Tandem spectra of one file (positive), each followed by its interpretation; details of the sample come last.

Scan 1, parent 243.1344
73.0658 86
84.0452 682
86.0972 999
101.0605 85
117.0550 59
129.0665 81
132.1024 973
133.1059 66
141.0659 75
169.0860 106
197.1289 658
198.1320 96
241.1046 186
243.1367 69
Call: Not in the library, but it fragments like Pyroglutamylvaline (CC(C)C(NC(=O)C1CCC(=O)N1)C(=O)O) offset by +14.0157 = +CH2. Ion C11H19N2O4+, neutral C11H18N2O4. Treat the relationship as a lead only. Retention 3.0 min.
Peak formulas, by exact mass: 84.0452 C4H6NO+; 86.0972 C5H12N+; 129.0665 C5H9N2O2+; 132.1024 C6H14NO2+; 197.1289 C10H17N2O2+; 243.1367 precursor

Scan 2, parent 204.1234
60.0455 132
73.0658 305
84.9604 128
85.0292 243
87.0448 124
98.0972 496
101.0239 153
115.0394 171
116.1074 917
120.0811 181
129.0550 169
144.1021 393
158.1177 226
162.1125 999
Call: Composition C9H18NO4+; not identified further. Likely class: Carboxylic acids and derivatives. Retention 3.0 min.
Peak formulas, by exact mass: 60.0455 C2H6NO+; 73.0658 C4H9O+; 85.0292 C4H5O2+; 87.0448 C4H7O2+; 98.0972 C6H12N+; 101.0239 C4H5O3+; 115.0394 C5H7O3+; 116.1074 C6H14NO+; 120.0811 C8H10N+; 129.0550 C6H9O3+; 144.1021 C7H14NO2+; 158.1177 C8H16NO2+; 162.1125 C7H16NO3+

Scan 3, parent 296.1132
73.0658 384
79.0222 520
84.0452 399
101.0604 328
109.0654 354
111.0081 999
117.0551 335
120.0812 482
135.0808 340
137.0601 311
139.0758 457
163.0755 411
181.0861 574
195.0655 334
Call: Ion C14H18NO6+, likely [M+H]+ of C14H17NO6; structure open. Retention 3.1 min.
Peak formulas, by exact mass: 73.0658 C4H9O+; 84.0452 C4H6NO+; 101.0604 C5H9O2+; 109.0654 C7H9O+; 111.0081 C5H3O3+; 117.0551 C5H9O3+; 120.0812 C8H10N+; 135.0808 C9H11O+; 137.0601 C8H9O2+; 139.0758 C8H11O2+; 163.0755 C10H11O2+; 181.0861 C10H13O3+; 195.0655 C10H11O4+

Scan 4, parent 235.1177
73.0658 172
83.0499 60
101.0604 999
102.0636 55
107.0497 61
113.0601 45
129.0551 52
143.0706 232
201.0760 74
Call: Ion C10H19O6+, likely [M+H]+ of C10H18O6; structure open. Retention 3.1 min.
Peak formulas, by exact mass: 73.0658 C4H9O+; 83.0499 C5H7O+; 101.0604 C5H9O2+; 107.0497 C7H7O+; 113.0601 C6H9O2+; 129.0551 C6H9O3+; 143.0706 C7H11O3+; 201.0760 C9H13O5+
Ranked candidates for C10H18O6 [M+H]+: 8% O=C(CCCCO)CC(=O)OC(CO)CO (in silico); 4% O=C(CCCCO)CC(=O)OCC(O)CO (in silico); 88% none of these

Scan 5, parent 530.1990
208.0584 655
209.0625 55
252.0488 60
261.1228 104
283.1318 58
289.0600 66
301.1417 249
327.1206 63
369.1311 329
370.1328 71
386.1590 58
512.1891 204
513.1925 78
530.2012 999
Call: Ion C25H33NNaO10+, likely [M+Na]+ of C25H33NO10; structure open. Retention 3.1 min.
Peak formulas, by exact mass: 208.0584 C8H11NNaO4+; 252.0488 C9H11NNaO6+; 283.1318 C16H20NaO3+; 289.0600 C14H11NO6+•; 301.1417 C16H22NaO4+; 327.1206 C17H20NaO5+; 369.1311 C19H22NaO6+; 386.1590 C19H25NNaO6+; 512.1891 C25H31NNaO9+; 530.2012 precursor

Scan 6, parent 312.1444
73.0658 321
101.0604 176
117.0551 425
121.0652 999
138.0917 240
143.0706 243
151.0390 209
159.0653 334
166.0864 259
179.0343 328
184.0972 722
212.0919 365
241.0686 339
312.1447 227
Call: Tentative composition C15H22NO6+. Retention 3.2 min.
Peak formulas, by exact mass: 73.0658 C4H9O+; 101.0604 C5H9O2+; 117.0551 C5H9O3+; 121.0652 C8H9O+; 138.0917 C8H12NO+; 143.0706 C7H11O3+; 151.0390 C8H7O3+; 159.0653 C7H11O4+; 166.0864 C9H12NO2+; 179.0343 C9H7O4+; 184.0972 C9H14NO3+; 212.0919 C10H14NO4+; 312.1447 precursor

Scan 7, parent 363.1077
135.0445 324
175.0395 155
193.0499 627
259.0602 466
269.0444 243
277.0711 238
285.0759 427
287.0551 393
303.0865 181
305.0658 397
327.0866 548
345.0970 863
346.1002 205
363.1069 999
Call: Composition C18H19O8+; not identified further. Retention 3.4 min.
Peak formulas, by exact mass: 135.0445 C8H7O2+; 175.0395 C10H7O3+; 193.0499 C10H9O4+; 259.0602 C14H11O5+; 269.0444 C15H9O5+; 277.0711 C14H13O6+; 285.0759 C16H13O5+; 287.0551 C15H11O6+; 303.0865 C16H15O6+; 305.0658 C15H13O7+; 327.0866 C18H15O6+; 345.0970 C18H17O7+; 363.1069 precursor

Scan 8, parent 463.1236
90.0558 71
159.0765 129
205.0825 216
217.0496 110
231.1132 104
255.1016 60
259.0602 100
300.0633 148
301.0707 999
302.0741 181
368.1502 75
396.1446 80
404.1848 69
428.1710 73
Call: Composition C22H23O11+; not identified further. Retention 3.5 min.
Peak formulas, by exact mass: 217.0496 C12H9O4+; 255.1016 C16H15O3+; 259.0602 C14H11O5+; 300.0633 C16H12O6+•; 301.0707 C16H13O6+

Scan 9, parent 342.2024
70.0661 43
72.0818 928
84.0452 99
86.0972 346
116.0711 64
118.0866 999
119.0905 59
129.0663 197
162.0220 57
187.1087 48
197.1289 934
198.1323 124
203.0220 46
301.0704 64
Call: Composition C16H28N3O5+; not identified further. Retention 3.5 min.
Peak formulas, by exact mass: 70.0661 C4H8N+; 72.0818 C4H10N+; 84.0452 C4H6NO+; 86.0972 C5H12N+; 116.0711 C5H10NO2+; 118.0866 C5H12NO2+; 129.0663 C5H9N2O2+; 187.1087 C8H15N2O3+; 197.1289 C10H17N2O2+

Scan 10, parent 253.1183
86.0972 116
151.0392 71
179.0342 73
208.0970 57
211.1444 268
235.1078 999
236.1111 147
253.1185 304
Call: Ion C12H17N2O4+; neutral C12H16N2O4, RDBE 6; structure open. Retention 3.5 min.
Peak formulas, by exact mass: 86.0972 C5H12N+; 151.0392 C8H7O3+; 179.0342 C9H7O4+; 208.0970 C11H14NO3+; 235.1078 C12H15N2O3+; 253.1185 precursor

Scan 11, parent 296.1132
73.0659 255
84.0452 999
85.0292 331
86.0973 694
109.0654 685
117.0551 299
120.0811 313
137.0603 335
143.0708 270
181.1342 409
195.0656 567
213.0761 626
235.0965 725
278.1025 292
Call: Ion C14H18NO6+, likely [M+H]+ of C14H17NO6; structure open. Retention 3.5 min.
Peak formulas, by exact mass: 73.0659 C4H9O+; 84.0452 C4H6NO+; 85.0292 C4H5O2+; 86.0973 C5H12N+; 109.0654 C7H9O+; 117.0551 C5H9O3+; 120.0811 C8H10N+; 137.0603 C8H9O2+; 143.0708 C7H11O3+; 195.0656 C10H11O4+; 213.0761 C10H13O5+; 235.0965 C13H15O4+; 278.1025 C14H16NO5+

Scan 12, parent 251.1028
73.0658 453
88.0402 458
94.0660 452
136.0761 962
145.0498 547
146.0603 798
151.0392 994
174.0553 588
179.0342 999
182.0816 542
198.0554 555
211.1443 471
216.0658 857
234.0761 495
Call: Ion C12H15N2O4+, likely [M+H]+ of C12H14N2O4; structure open. Retention 3.7 min.
Peak formulas, by exact mass: 73.0658 C4H9O+; 88.0402 C3H6NO2+; 94.0660 C6H8N+; 136.0761 C8H10NO+; 145.0498 C6H9O4+; 146.0603 C9H8NO+; 151.0392 C8H7O3+; 174.0553 C10H8NO2+; 179.0342 C9H7O4+; 182.0816 C9H12NO3+; 198.0554 C12H8NO2+; 216.0658 C12H10NO3+; 234.0761 C12H12NO4+
Ranked candidates for C12H14N2O4 [M+H]+: 6% 4-(2-acetamidophenyl)-2-amino-4-oxobutanoic acid, CC(=O)Nc1ccccc1C(=O)CC(N)C(=O)O; 6% 2-acetamido-4-(2-aminophenyl)-4-oxobutanoic acid, CC(=O)NC(CC(=O)c1ccccc1N)C(=O)O; 5% 4-(4-acetylanilino)-3-amino-4-oxobutanoic acid, CC(=O)c1ccc(NC(=O)C(N)CC(=O)O)cc1; 83% none of these

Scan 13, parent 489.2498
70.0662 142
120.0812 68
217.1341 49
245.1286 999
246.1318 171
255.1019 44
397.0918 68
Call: Composition C28H33N4O4+; not identified further. Likely class: Carboxylic acids and derivatives. Retention 3.7 min.
Peak formulas, by exact mass: 70.0662 C4H8N+; 120.0812 C8H10N+; 217.1341 C13H17N2O+; 245.1286 C14H17N2O2+; 255.1019 C16H15O3+

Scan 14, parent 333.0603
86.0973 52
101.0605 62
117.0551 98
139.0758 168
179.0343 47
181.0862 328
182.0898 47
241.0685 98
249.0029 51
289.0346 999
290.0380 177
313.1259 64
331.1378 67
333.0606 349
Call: Tentative composition C16H13O8+. Retention 3.7 min.
Peak formulas, by exact mass: 179.0343 C9H7O4+; 289.0346 C14H9O7+; 333.0606 precursor

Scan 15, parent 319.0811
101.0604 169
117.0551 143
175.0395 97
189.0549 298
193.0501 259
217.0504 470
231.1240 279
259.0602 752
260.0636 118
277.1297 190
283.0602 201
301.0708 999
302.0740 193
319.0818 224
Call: Ion C16H15O7+, likely [M+H]+ of C16H14O7; structure open. Retention 3.7 min.
Peak formulas, by exact mass: 101.0604 C5H9O2+; 117.0551 C5H9O3+; 175.0395 C10H7O3+; 189.0549 C11H9O3+; 193.0501 C10H9O4+; 217.0504 C12H9O4+; 259.0602 C14H11O5+; 283.0602 C16H11O5+; 301.0708 C16H13O6+; 319.0818 precursor

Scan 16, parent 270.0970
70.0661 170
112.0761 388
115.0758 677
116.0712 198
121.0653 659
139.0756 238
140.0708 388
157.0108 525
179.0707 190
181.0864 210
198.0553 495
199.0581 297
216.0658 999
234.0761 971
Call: Ion C12H16NO6+, likely [M+H]+ of C12H15NO6; structure open. Retention 3.8 min.
Peak formulas, by exact mass: 70.0661 C4H8N+; 112.0761 C6H10NO+; 115.0758 C6H11O2+; 116.0712 C5H10NO2+; 121.0653 C8H9O+; 139.0756 C8H11O2+; 140.0708 C7H10NO2+; 179.0707 C10H11O3+; 181.0864 C10H13O3+; 198.0553 C12H8NO2+; 216.0658 C12H10NO3+; 234.0761 C12H12NO4+
Ranked candidates for C12H15NO6 [M+H]+: 7% 2-(2,3,4,5-tetrahydroxypent-1-enylamino)benzoic acid, O=C(O)c1ccccc1NC=C(O)C(O)C(O)CO; 3% 2-[(2,3,4-trihydroxyoxolan-2-yl)methylamino]benzoic acid, O=C(O)c1ccccc1NCC1(O)OCC(O)C1O; 90% none of these

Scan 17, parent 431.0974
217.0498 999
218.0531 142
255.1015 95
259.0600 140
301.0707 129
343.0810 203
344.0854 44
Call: Not annotated. Retention 3.8 min.

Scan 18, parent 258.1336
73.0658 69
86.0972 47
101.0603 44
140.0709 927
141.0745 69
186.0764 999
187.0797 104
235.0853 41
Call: Tentative composition C12H20NO5+. Retention 3.8 min.
Peak formulas, by exact mass: 73.0658 C4H9O+; 86.0972 C5H12N+; 101.0603 C5H9O2+; 140.0709 C7H10NO2+; 186.0764 C8H12NO4+

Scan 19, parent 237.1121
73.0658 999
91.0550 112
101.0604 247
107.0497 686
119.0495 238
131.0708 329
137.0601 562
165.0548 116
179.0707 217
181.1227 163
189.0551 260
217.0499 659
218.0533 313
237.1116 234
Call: Ion C13H17O4+, likely [M+H]+ of C13H16O4; structure open. Retention 3.8 min.
Peak formulas, by exact mass: 73.0658 C4H9O+; 91.0550 C7H7+; 101.0604 C5H9O2+; 107.0497 C7H7O+; 119.0495 C8H7O+; 131.0708 C6H11O3+; 137.0601 C8H9O2+; 165.0548 C9H9O3+; 179.0707 C10H11O3+; 181.1227 C11H17O2+; 189.0551 C11H9O3+; 237.1116 precursor

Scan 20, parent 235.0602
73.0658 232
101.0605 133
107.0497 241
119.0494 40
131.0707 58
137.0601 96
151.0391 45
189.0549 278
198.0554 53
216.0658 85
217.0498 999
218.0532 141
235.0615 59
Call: Ion C12H11O5+, likely [M+H]+ of C12H10O5; structure open. Retention 3.8 min.
Peak formulas, by exact mass: 107.0497 C7H7O+; 119.0494 C8H7O+; 137.0601 C8H9O2+; 151.0391 C8H7O3+; 189.0549 C11H9O3+; 217.0498 C12H9O4+; 235.0615 precursor

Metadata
Organism: Fusarium fujikuroi
Instrument: Q Exactive
Sample: medium: low-nitrogen ICI medium (6 mM NH4NO3); treatment: conditioned medium of R. solanacearum ΔrmyA mutant (no ralsolamycin); material: culture extract
Title: Fusarium
